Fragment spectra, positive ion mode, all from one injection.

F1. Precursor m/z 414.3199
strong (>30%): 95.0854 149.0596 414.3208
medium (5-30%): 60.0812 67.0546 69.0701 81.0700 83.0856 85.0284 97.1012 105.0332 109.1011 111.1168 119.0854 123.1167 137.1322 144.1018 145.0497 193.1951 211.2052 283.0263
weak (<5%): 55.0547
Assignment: Ion formula C23H44NO5+; adduct and structure open. Retention time: 350 s.

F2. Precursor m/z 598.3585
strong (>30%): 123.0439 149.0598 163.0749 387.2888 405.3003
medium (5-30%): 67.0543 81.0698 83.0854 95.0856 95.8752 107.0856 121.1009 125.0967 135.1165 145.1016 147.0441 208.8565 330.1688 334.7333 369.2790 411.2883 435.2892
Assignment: C31H52NO10+; most likely C31H48O10 as [M+NH4]+. No structure assigned. Retention time: 373 s.

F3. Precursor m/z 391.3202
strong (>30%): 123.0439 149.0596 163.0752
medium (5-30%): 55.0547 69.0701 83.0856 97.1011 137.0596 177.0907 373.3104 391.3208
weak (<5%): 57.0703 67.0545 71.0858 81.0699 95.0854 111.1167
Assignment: Ion formula C25H43O3+; adduct and structure open. Class: Fatty Acyls. Retention time: 381 s.
Chance of each structure for C25H42O3 [M+H]+: 1-(3,5-dihydroxyphenyl)nonadecan-2-one, CCCCCCCCCCCCCCCCCC(=O)Cc1cc(O)cc(O)c1, p=10% | OCCCCCCCCCCC=CCCCCCCCc1cc(O)cc(O)c1 (in silico), p=3% | other, p=87%

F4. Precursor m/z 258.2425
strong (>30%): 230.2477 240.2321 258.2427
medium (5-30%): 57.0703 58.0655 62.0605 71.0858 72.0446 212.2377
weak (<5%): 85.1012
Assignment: C15H32NO2+; most likely C15H31NO2 as [M+H]+. No structure assigned. Class: Carboxylic acids and derivatives. Retention time: 383 s.
Chance of each structure for C15H31NO2 [M+H]+: CCCCCCCCCCCCN(C=O)CCO (in silico), p=20% | other, p=80%

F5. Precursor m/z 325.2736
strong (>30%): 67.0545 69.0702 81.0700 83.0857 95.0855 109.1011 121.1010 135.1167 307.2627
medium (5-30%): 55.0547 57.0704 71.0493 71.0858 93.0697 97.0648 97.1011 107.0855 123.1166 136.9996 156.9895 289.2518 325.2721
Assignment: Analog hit: FA 16:1 | [M+H]+ | delta +70.0419 | +C4H6O. Likely C20H36O3, observed as [M+H]+. The link is tentative. Retention time: 376 s.

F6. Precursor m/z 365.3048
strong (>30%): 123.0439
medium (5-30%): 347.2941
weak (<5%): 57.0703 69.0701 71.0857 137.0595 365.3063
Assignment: C23H41O3+; most likely C23H40O3 as [M+H]+. No structure assigned. Class: Fatty Acyls. Retention time: 369 s.

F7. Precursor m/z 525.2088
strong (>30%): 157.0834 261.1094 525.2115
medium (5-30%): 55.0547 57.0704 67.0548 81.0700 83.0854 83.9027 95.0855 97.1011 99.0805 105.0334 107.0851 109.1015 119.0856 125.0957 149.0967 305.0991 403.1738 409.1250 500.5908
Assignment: C27H34NaO9+; most likely C27H34O9 as [M+Na]+. No structure assigned. Class: Benzene and substituted derivatives. Retention time: 364 s.

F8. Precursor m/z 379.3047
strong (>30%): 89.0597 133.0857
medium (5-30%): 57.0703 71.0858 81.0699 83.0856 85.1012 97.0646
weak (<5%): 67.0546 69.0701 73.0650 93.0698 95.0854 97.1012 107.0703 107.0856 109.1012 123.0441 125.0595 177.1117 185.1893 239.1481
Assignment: Ion formula C20H43O6+; adduct and structure open. Class: Organooxygen compounds. Retention time: 380 s.

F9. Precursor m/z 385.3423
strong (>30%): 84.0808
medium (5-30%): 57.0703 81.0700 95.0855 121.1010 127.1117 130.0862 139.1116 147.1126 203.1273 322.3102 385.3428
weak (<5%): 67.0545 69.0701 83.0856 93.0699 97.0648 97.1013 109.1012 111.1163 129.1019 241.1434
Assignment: Level 3: C22H44N2O3 | [M+H]+ | Lys-C16:0 or isomer | C(=O)(CCCCCCCCCCCCCCC)NC(CCCCN)C(=O)O Ambiguous: CCCCCCCCCCCCCCCC(=O)NCCCCC(N)C(=O)O fits too. Class: Organic acids and derivatives / Carboxylic acids and derivatives. Retention time: 373 s.

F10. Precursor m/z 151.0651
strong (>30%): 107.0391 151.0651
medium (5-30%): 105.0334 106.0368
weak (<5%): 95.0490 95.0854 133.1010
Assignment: Unknown. Retention time: 352 s.

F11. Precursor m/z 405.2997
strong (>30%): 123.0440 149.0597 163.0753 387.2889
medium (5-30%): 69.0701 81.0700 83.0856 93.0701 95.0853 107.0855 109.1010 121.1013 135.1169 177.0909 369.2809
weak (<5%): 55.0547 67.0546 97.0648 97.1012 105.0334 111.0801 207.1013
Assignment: Ion formula C25H41O4+; adduct and structure open. Class: Fatty Acyls. Retention time: 370 s.

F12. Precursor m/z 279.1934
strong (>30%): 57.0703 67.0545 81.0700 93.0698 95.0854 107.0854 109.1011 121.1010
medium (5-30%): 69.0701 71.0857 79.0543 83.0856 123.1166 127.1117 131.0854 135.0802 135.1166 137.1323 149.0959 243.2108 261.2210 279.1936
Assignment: Ion formula C15H28NaO3+; adduct and structure open. This ion alone may not settle the call. Retention time: 367 s.

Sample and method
Source given for the study: environmental samples
Mass spectrometer: Q Exactive
Method: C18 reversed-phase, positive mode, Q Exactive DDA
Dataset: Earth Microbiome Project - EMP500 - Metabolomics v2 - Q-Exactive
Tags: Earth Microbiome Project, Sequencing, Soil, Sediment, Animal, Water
